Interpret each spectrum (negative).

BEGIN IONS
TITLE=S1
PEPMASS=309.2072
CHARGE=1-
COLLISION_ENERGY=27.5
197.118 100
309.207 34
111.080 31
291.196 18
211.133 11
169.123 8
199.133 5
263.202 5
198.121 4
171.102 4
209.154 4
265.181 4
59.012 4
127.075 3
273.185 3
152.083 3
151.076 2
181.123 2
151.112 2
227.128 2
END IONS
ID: The ion is C18H29O4-.
Peaks: 309.207 precursor | 291.196 C18H27O3- (H2O lost) | 263.202 C17H27O2- (CH2O2 lost) | 211.133 C12H19O3- (C6H10O lost) | 199.133 C11H19O3- | 197.118 C11H17O3- | 171.102 C9H15O3- | 169.123 C10H17O2-

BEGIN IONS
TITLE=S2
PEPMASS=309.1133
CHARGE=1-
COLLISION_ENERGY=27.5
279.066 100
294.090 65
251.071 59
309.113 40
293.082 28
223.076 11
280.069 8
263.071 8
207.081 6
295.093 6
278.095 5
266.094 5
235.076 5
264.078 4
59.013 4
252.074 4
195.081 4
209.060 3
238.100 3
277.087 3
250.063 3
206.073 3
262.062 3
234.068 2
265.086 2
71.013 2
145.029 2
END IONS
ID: Likely formula C19H18O4 ([M-H]-, ion C19H17O4-).
Peaks: 309.113 precursor | 294.090 C18H14O4-• | 293.082 C18H13O4- (CH4 lost) | 279.066 C17H11O4- (C2H6 lost) | 263.071 C17H11O3- (C2H6O lost) | 251.071 C16H11O3- (C3H6O lost) | 235.076 C16H11O2- (C3H6O2 lost) | 223.076 C15H11O2- (C4H6O2 lost) | 207.081 C15H11O-

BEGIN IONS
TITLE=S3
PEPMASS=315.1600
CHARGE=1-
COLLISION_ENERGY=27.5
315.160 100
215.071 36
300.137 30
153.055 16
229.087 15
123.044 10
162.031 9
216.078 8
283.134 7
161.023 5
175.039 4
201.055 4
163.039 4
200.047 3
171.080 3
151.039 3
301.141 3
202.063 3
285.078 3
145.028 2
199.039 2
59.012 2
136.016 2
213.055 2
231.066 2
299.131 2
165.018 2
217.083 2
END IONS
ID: The ion is C19H23O4-.
Peaks: 315.160 precursor | 300.137 C18H20O4-• | 283.134 C18H19O3- (CH4O lost) | 231.066 C13H11O4- (C6H12 lost) | 229.087 C14H13O3- (C5H10O lost) | 215.071 C13H11O3- | 213.055 C13H9O3- | 201.055 C12H9O3- | 162.031 C9H6O3-• | 153.055 C8H9O3-

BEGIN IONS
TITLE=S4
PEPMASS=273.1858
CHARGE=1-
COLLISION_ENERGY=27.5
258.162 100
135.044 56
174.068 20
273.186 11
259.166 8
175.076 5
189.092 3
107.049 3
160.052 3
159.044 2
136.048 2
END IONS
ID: Likely formula C18H26O2 ([M-H]-, ion C18H25O2-). Class: Prenol lipids.
Peaks: 273.186 precursor | 258.162 C17H22O2-• | 174.068 C11H10O2-•
Ranked candidates for C18H26O2 [M-H]-: 3-(3,7-dimethylocta-2,6-dienyl)-4-methoxy-5-methylphenol, COc1c(C)cc(O)cc1CC=C(C)CCC=C(C)C (0.07) | COc1cc(C)c(O)c(CC=C(C)CCC=C(C)C)c1 (0.05) | none of these (0.88)

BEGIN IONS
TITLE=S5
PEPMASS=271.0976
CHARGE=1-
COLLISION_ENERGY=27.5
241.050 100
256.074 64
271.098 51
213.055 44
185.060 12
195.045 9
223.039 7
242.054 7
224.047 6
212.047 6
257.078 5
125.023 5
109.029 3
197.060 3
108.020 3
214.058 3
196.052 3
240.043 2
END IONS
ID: The ion is C16H15O4-.
Peaks: 271.098 precursor | 256.074 C15H12O4-• | 241.050 C14H9O4- (C2H6 lost) | 213.055 C13H9O3- (C3H6O lost) | 195.045 C13H7O2- (C3H8O2 lost) | 185.060 C12H9O2- (C4H6O2 lost)

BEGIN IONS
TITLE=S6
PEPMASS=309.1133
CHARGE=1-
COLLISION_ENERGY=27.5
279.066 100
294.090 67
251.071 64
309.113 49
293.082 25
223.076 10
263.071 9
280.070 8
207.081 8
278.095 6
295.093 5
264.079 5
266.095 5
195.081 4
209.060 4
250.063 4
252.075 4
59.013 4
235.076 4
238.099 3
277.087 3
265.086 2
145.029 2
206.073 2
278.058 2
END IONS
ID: Likely formula C19H18O4 ([M-H]-, ion C19H17O4-).
Peaks: 309.113 precursor | 294.090 C18H14O4-• | 293.082 C18H13O4- (CH4 lost) | 279.066 C17H11O4- (C2H6 lost) | 263.071 C17H11O3- (C2H6O lost) | 251.071 C16H11O3- (C3H6O lost) | 223.076 C15H11O2- (C4H6O2 lost) | 209.060 C14H9O2- | 207.081 C15H11O-

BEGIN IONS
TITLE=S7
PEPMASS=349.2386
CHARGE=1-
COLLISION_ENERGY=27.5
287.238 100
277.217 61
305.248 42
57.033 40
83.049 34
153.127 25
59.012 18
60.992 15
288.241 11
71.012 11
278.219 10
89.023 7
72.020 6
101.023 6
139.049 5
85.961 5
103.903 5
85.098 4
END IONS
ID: The ion is C21H33O4-.
Peaks: 305.248 C20H33O2- (CO2 lost) | 287.238 C20H31O- (CH2O3 lost) | 277.217 C18H29O2- (C3H4O2 lost)
Ranked candidates for C21H34O4 [M-H]-: CCCCC1C=CC(C=CCCCCCCCC(=O)O)C(C(=O)O)C1 (0.11) | CCCCCCC1=C=CC(CCCCCCCC(=O)O)CC1C(=O)O (0.04) | none of these (0.85)

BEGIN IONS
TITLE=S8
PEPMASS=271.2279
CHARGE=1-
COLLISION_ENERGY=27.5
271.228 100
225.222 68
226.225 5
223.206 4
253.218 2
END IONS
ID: The ion is C16H31O3-. Class: Fatty Acyls.
Peaks: 271.228 precursor | 225.222 C15H29O- (CH2O2 lost) | 223.206 C15H27O- (CH4O2 lost)

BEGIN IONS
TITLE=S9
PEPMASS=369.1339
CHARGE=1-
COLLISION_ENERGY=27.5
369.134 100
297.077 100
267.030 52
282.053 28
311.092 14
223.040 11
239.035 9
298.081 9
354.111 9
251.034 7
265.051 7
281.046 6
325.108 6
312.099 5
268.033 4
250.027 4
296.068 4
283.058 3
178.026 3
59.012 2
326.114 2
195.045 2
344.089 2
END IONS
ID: Likely formula C21H22O6 ([M-H]-, ion C21H21O6-).
Peaks: 369.134 precursor | 325.108 C19H17O5- (C2H4O lost) | 311.092 C18H15O5- (C3H6O lost) | 297.077 C17H13O5- (C4H8O lost) | 282.053 C16H10O5-• | 281.046 C16H9O5- (C5H12O lost) | 265.051 C16H9O4-

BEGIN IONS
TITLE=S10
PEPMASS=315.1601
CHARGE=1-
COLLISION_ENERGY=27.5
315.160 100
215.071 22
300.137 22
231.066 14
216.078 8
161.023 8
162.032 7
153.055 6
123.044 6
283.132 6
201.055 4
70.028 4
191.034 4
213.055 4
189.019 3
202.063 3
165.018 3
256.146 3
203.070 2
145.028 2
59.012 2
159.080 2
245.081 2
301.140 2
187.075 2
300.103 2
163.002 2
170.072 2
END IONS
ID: The ion is C19H23O4-.
Peaks: 315.160 precursor | 300.137 C18H20O4-• | 256.146 C17H20O2-• | 245.081 C14H13O4- (C5H10 lost) | 231.066 C13H11O4- (C6H12 lost) | 215.071 C13H11O3- | 213.055 C13H9O3- | 202.063 C12H10O3-• | 191.034 C10H7O4- | 162.032 C9H6O3-•

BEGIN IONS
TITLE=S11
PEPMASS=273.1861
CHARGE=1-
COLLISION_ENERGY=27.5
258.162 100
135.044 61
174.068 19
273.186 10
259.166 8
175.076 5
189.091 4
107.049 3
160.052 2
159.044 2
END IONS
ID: Likely formula C18H26O2 ([M-H]-, ion C18H25O2-). Class: Prenol lipids.
Peaks: 273.186 precursor | 258.162 C17H22O2-• | 189.091 C12H13O2- (C6H12 lost) | 175.076 C11H11O2- (C7H14 lost) | 174.068 C11H10O2-•
Ranked candidates for C18H26O2 [M-H]-: 3-(3,7-dimethylocta-2,6-dienyl)-4-methoxy-5-methylphenol, COc1c(C)cc(O)cc1CC=C(C)CCC=C(C)C (0.07) | COc1cc(C)c(O)c(CC=C(C)CCC=C(C)C)c1 (0.05) | none of these (0.88)

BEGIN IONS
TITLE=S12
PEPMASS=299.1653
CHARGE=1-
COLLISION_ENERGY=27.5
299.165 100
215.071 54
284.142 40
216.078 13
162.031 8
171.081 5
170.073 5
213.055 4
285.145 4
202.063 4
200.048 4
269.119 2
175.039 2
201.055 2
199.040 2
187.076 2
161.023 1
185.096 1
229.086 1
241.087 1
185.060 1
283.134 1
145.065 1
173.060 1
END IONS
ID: Likely formula C19H24O3 ([M-H]-, ion C19H23O3-).
Peaks: 299.165 precursor | 284.142 C18H20O3-• | 269.119 C17H17O3- (C2H6 lost) | 215.071 C13H11O3- (C6H12 lost) | 213.055 C13H9O3- (C6H14 lost) | 171.081 C12H11O- | 162.031 C9H6O3-•

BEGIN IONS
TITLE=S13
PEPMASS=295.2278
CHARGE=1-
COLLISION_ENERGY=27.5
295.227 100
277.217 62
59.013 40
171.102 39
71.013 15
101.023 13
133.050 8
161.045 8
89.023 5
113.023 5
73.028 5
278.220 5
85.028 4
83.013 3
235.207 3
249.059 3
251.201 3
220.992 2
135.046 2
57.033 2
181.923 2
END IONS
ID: The ion is C18H31O3-.
Peaks: 295.227 precursor | 277.217 C18H29O2- (H2O lost) | 251.201 C16H27O2- (C2H4O lost) | 235.207 C16H27O- (C2H4O2 lost) | 171.102 C9H15O3-

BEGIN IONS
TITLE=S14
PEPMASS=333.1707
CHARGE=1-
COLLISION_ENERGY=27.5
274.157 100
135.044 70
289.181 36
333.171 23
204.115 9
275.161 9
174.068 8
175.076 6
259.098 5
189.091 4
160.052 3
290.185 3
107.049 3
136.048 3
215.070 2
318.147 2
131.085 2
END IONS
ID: The ion is C19H25O5-.
Peaks: 333.171 precursor | 289.181 C18H25O3- (CO2 lost) | 274.157 C17H22O3-• | 259.098 C15H15O4- (C4H10O lost) | 175.076 C11H11O2-

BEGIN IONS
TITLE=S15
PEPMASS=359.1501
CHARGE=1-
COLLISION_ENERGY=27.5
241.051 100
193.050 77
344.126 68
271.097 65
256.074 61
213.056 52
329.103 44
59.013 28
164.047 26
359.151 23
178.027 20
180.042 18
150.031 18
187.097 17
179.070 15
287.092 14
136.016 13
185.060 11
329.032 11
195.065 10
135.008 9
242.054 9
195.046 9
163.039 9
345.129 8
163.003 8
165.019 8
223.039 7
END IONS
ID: The ion is C20H23O6-.
Peaks: 359.151 precursor | 344.126 C19H20O6-• | 329.103 C18H17O6- (C2H6 lost) | 287.092 C16H15O5- (C4H8O lost) | 271.097 C16H15O4- (C4H8O2 lost) | 256.074 C15H12O4-• | 241.051 C14H9O4- | 213.056 C13H9O3- | 195.046 C13H7O2- | 193.050 C10H9O4- | 187.097 C9H15O4- | 180.042 C9H8O4-• | 178.027 C9H6O4-• | 165.019 C8H5O4- | 164.047 C9H8O3-• | 136.016 C7H4O3-•

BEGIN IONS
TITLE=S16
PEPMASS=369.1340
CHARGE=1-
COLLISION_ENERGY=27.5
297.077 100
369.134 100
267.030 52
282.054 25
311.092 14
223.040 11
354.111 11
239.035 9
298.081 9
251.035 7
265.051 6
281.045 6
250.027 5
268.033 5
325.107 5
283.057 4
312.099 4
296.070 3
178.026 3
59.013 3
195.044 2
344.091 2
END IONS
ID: Likely formula C21H22O6 ([M-H]-, ion C21H21O6-).
Peaks: 369.134 precursor | 354.111 C20H18O6-• | 311.092 C18H15O5- (C3H6O lost) | 297.077 C17H13O5- (C4H8O lost) | 282.054 C16H10O5-• | 281.045 C16H9O5- (C5H12O lost) | 265.051 C16H9O4-

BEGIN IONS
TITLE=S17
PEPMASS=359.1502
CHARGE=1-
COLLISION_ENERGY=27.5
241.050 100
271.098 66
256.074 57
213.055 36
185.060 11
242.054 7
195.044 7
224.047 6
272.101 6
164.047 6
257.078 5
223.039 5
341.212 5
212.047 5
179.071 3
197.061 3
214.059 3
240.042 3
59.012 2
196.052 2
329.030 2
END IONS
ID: The ion is C20H23O6-.
Peaks: 271.098 C16H15O4- (C4H8O2 lost) | 256.074 C15H12O4-• | 241.050 C14H9O4- | 213.055 C13H9O3- | 195.044 C13H7O2- | 185.060 C12H9O2-

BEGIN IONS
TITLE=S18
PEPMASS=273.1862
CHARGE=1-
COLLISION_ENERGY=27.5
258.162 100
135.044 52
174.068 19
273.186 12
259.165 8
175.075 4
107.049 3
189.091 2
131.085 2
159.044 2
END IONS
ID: Likely formula C18H26O2 ([M-H]-, ion C18H25O2-). Class: Prenol lipids.
Peaks: 273.186 precursor | 258.162 C17H22O2-• | 174.068 C11H10O2-•
Ranked candidates for C18H26O2 [M-H]-: 3-(3,7-dimethylocta-2,6-dienyl)-4-methoxy-5-methylphenol, COc1c(C)cc(O)cc1CC=C(C)CCC=C(C)C (0.07) | COc1cc(C)c(O)c(CC=C(C)CCC=C(C)C)c1 (0.05) | none of these (0.88)

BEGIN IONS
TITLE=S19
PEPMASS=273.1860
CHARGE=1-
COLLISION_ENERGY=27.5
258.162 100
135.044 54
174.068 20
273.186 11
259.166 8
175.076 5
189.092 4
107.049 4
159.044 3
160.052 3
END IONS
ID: Likely formula C18H26O2 ([M-H]-, ion C18H25O2-). Class: Prenol lipids.
Peaks: 273.186 precursor | 258.162 C17H22O2-• | 189.092 C12H13O2- (C6H12 lost) | 175.076 C11H11O2- (C7H14 lost) | 174.068 C11H10O2-•
Ranked candidates for C18H26O2 [M-H]-: 3-(3,7-dimethylocta-2,6-dienyl)-4-methoxy-5-methylphenol, COc1c(C)cc(O)cc1CC=C(C)CCC=C(C)C (0.07) | COc1cc(C)c(O)c(CC=C(C)CCC=C(C)C)c1 (0.05) | none of these (0.88)

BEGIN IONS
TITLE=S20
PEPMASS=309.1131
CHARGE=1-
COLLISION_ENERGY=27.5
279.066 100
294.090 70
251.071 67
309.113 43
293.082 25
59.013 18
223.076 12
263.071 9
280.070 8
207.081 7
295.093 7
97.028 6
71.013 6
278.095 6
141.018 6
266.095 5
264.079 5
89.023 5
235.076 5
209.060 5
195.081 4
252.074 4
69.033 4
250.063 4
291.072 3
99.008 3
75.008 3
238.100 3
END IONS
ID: Likely formula C19H18O4 ([M-H]-, ion C19H17O4-).
Peaks: 309.113 precursor | 294.090 C18H14O4-• | 293.082 C18H13O4- (CH4 lost) | 279.066 C17H11O4- (C2H6 lost) | 263.071 C17H11O3- (C2H6O lost) | 251.071 C16H11O3- (C3H6O lost) | 235.076 C16H11O2- (C3H6O2 lost) | 223.076 C15H11O2- (C4H6O2 lost) | 209.060 C14H9O2- | 207.081 C15H11O-

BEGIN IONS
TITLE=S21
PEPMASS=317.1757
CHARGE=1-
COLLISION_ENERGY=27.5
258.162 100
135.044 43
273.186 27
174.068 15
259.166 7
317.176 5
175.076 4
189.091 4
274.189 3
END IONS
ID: Likely formula C19H26O4 ([M-H]-, ion C19H25O4-).
Peaks: 317.176 precursor | 273.186 C18H25O2- (CO2 lost) | 258.162 C17H22O2-• | 174.068 C11H10O2-•
Ranked candidates for C19H26O4 [M-H]-: COC(=O)Cc1cc(O)cc(CC=C(C)CCC=C(C)C)c1O (0.14) | none of these (0.86)

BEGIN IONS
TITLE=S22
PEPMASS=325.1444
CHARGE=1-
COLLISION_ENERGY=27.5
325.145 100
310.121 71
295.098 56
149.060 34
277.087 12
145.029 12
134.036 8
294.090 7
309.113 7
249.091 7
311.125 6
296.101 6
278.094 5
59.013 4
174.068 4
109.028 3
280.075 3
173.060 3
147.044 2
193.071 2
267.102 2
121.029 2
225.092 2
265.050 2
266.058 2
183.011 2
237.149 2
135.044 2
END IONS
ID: Likely formula C20H22O4 ([M-H]-, ion C20H21O4-).
Peaks: 325.145 precursor | 310.121 C19H18O4-• | 309.113 C19H17O4- (CH4 lost) | 295.098 C18H15O4- (C2H6 lost) | 277.087 C18H13O3- (C2H8O lost) | 249.091 C17H13O2- (C3H8O2 lost) | 145.029 C9H5O2-

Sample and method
Study organism: Cinnamomum camphora
Instrument: Q Exactive
Dataset: Reference metabolome of Cinnamomum camphora, several tissues, redundant spectra removed
